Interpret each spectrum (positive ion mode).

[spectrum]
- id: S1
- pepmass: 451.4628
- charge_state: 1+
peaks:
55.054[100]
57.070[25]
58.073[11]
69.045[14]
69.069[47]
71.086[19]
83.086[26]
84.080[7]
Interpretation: The ion is C29H59N2O+. Confidence 0.99. Retention 644 s.
Peak assignments: 84.080 C5H10N+; 83.086 C6H11+; 71.086 C5H11+; 69.069 C5H9+; 69.045 C3H5N2+; 57.070 C4H9+; 55.054 C4H7+

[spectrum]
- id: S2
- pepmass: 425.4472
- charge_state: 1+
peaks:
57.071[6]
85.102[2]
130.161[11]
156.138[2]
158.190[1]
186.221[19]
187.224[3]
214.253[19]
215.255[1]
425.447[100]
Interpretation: Ion C27H57N2O+, likely [M+H]+ of C27H56N2O; structure open. Likely class: Organic carbonic acids and derivatives. Confidence 0.96. Retention 648 s.
Ranked candidates for C27H56N2O [M+H]+: 1-dodecyl-3-tetradecylurea, CCCCCCCCCCCCCCNC(=O)NCCCCCCCCCCCC, p=13%; 1-octadecyl-3-octylurea, CCCCCCCCCCCCCCCCCCNC(=O)NCCCCCCCC, p=7%; none of these, p=80%
Peak assignments: 425.447 precursor; 214.253 C14H32N+; 186.221 C12H28N+; 158.190 C10H24N+; 156.138 C9H18NO+; 85.102 C6H13+; 57.071 C4H9+

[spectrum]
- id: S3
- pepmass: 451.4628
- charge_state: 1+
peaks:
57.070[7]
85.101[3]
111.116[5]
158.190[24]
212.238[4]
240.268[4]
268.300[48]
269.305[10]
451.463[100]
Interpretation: Ion C29H59N2O+, likely [M+H]+ of C29H58N2O; structure open. Confidence 0.91. Retention 650 s.
Ranked candidates for C29H58N2O [M+H]+: CCCCCCCCC=CCCCCCCCCNC(=O)NCCCCCCCCCC (in silico), p=22%; none of these, p=78%
Peak assignments: 451.463 precursor; 268.300 C18H38N+; 240.268 C16H34N+; 212.238 C14H30N+; 158.190 C10H24N+; 111.116 C8H15+; 85.101 C6H13+; 57.070 C4H9+

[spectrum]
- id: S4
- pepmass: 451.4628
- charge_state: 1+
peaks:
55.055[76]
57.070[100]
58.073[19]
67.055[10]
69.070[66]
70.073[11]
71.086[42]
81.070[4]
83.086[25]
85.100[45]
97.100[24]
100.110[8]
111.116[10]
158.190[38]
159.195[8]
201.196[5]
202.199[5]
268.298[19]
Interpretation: Ion C29H59N2O+, likely [M+H]+ of C29H58N2O; structure open. Confidence 0.97. Retention 651 s.
Ranked candidates for C29H58N2O [M+H]+: CCCCCCCCC=CCCCCCCCCNC(=O)NCCCCCCCCCC (in silico), p=20%; none of these, p=80%
Peak assignments: 201.196 C11H25N2O+; 158.190 C10H24N+; 97.100 C7H13+; 83.086 C6H11+; 81.070 C6H9+; 71.086 C5H11+; 69.070 C5H9+; 67.055 C5H7+; 57.070 C4H9+; 55.055 C4H7+

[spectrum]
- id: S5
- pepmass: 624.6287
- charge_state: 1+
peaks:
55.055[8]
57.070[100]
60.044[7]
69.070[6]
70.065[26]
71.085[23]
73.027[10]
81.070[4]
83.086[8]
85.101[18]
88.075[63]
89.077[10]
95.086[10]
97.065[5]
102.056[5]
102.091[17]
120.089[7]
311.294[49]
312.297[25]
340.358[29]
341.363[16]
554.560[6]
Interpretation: The ion is C40H82NO3+. Confidence 0.99. Retention 652 s.
Ranked candidates for C40H81NO3 [M+H]+: 2-[2-hydroxyethyl(octadecyl)amino]ethyl octadecanoate, CCCCCCCCCCCCCCCCCCN(CCO)CCOC(=O)CCCCCCCCCCCCCCCCC, p=48%; none of these, p=52%
Peak assignments: 340.358 C22H46NO+; 311.294 C20H39O2+; 102.091 C5H12NO+; 102.056 C4H8NO2+; 97.065 C6H9O+; 95.086 C7H11+; 88.075 C4H10NO+; 85.101 C6H13+; 83.086 C6H11+; 81.070 C6H9+; 71.085 C5H11+; 70.065 C4H8N+; 69.070 C5H9+; 60.044 C2H6NO+; 57.070 C4H9+; 55.055 C4H7+

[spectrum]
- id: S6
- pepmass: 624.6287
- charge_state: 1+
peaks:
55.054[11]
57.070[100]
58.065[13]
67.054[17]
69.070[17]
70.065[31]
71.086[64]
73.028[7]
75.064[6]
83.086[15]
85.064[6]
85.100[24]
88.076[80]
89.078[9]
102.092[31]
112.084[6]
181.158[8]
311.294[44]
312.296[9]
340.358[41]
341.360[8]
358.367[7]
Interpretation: The ion is C40H82NO3+. Confidence 0.99. Retention 654 s.
Ranked candidates for C40H81NO3 [M+H]+: 2-[2-hydroxyethyl(octadecyl)amino]ethyl octadecanoate, CCCCCCCCCCCCCCCCCCN(CCO)CCOC(=O)CCCCCCCCCCCCCCCCC, p=48%; none of these, p=52%
Peak assignments: 358.367 C22H48NO2+; 340.358 C22H46NO+; 311.294 C20H39O2+; 181.158 C12H21O+; 102.092 C5H12NO+; 88.076 C4H10NO+; 85.100 C6H13+; 85.064 C5H9O+; 83.086 C6H11+; 73.028 C3H5O2+; 71.086 C5H11+; 70.065 C4H8N+; 69.070 C5H9+; 67.054 C5H7+; 58.065 C3H8N+; 57.070 C4H9+; 55.054 C4H7+

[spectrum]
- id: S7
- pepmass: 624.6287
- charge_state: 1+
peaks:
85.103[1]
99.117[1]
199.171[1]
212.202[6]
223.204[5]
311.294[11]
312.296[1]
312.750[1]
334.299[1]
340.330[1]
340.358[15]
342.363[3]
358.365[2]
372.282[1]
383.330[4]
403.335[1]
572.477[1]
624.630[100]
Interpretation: The ion is C40H82NO3+. Confidence 0.90. Retention 660 s.
Peak assignments: 624.630 precursor; 340.358 C22H46NO+; 311.294 C20H39O2+; 212.202 C13H26NO+; 99.117 C7H15+

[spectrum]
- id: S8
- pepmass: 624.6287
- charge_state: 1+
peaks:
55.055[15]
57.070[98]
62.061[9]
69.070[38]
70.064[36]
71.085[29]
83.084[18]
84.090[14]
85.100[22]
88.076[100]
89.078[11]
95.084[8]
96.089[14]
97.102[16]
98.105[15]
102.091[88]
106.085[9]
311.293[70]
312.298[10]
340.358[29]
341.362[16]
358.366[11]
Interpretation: The ion is C40H82NO3+. Confidence 0.99. Retention 660 s.
Ranked candidates for C40H81NO3 [M+H]+: 2-[2-hydroxyethyl(octadecyl)amino]ethyl octadecanoate, CCCCCCCCCCCCCCCCCCN(CCO)CCOC(=O)CCCCCCCCCCCCCCCCC, p=48%; none of these, p=52%
Peak assignments: 340.358 C22H46NO+; 106.085 C4H12NO2+; 102.091 C5H12NO+; 97.102 C7H13+; 88.076 C4H10NO+; 71.085 C5H11+; 70.064 C4H8N+; 69.070 C5H9+; 62.061 C2H8NO+; 57.070 C4H9+; 55.055 C4H7+

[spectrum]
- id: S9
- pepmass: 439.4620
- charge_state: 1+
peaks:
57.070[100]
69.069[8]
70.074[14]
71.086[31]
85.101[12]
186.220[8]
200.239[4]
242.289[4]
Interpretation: Ion C28H59N2O+, likely [M+H]+ of C28H58N2O; structure open. Confidence 0.96. Retention 665 s.
Ranked candidates for C28H58N2O [M+H]+: CCCCCCCCCCCCCCCNC(=O)NCCCCCCCCCCCC (in silico), p=10%; CCCCCCCCCCCCCCCCNC(=O)NCCCCCCCCCCC (in silico), p=5%; none of these, p=85%
Peak assignments: 85.101 C6H13+; 71.086 C5H11+; 69.069 C5H9+; 57.070 C4H9+

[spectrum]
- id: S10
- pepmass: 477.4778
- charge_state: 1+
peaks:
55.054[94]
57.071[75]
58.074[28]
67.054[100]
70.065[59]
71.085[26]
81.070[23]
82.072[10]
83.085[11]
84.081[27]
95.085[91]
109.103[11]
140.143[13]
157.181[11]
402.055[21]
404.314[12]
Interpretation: Best ion formula, uncertain: C31H61N2O+. Confidence 0.72. Retention 666 s.
Ranked candidates for C31H60N2O [M+H]+: CCCCCC=CCC=CCCCCCCCCNC(=O)NCCCCCCCCCCCC (in silico), p=18%; none of these, p=82%
Peak assignments: 140.143 C9H18N+; 95.085 C7H11+; 84.081 C5H10N+; 83.085 C6H11+; 81.070 C6H9+; 71.085 C5H11+; 70.065 C4H8N+; 67.054 C5H7+; 57.071 C4H9+; 55.054 C4H7+

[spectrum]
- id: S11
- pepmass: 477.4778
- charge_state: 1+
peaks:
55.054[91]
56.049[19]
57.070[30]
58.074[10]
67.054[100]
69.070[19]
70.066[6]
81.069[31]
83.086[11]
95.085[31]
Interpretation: Best ion formula, uncertain: C31H61N2O+. Confidence 0.72. Retention 666 s.
Peak assignments: 95.085 C7H11+; 83.086 C6H11+; 81.069 C6H9+; 70.066 C4H8N+; 69.070 C5H9+; 67.054 C5H7+; 57.070 C4H9+; 56.049 C3H6N+; 55.054 C4H7+

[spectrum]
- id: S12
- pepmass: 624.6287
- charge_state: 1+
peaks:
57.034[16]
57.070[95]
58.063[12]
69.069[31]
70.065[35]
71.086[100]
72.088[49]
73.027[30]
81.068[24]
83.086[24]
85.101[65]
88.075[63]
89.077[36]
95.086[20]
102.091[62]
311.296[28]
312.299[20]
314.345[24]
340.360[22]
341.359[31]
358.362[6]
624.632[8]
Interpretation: The ion is C40H82NO3+. Likely class: Fatty Acyls. Confidence 0.99. Retention 667 s.
Ranked candidates for C40H81NO3 [M+H]+: 2-[2-hydroxyethyl(octadecyl)amino]ethyl octadecanoate, CCCCCCCCCCCCCCCCCCN(CCO)CCOC(=O)CCCCCCCCCCCCCCCCC, p=48%; none of these, p=52%
Peak assignments: 624.632 precursor; 311.296 C20H39O2+; 102.091 C5H12NO+; 95.086 C7H11+; 88.075 C4H10NO+; 85.101 C6H13+; 83.086 C6H11+; 71.086 C5H11+; 70.065 C4H8N+; 57.070 C4H9+; 57.034 C3H5O+

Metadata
Source: Tunicata
MS platform: 6545 Q-TOF LC/MS
Preparation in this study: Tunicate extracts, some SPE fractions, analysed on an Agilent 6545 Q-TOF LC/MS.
Material: tunicate
Method: Agilent 6545 Q-TOF LC/MS
Data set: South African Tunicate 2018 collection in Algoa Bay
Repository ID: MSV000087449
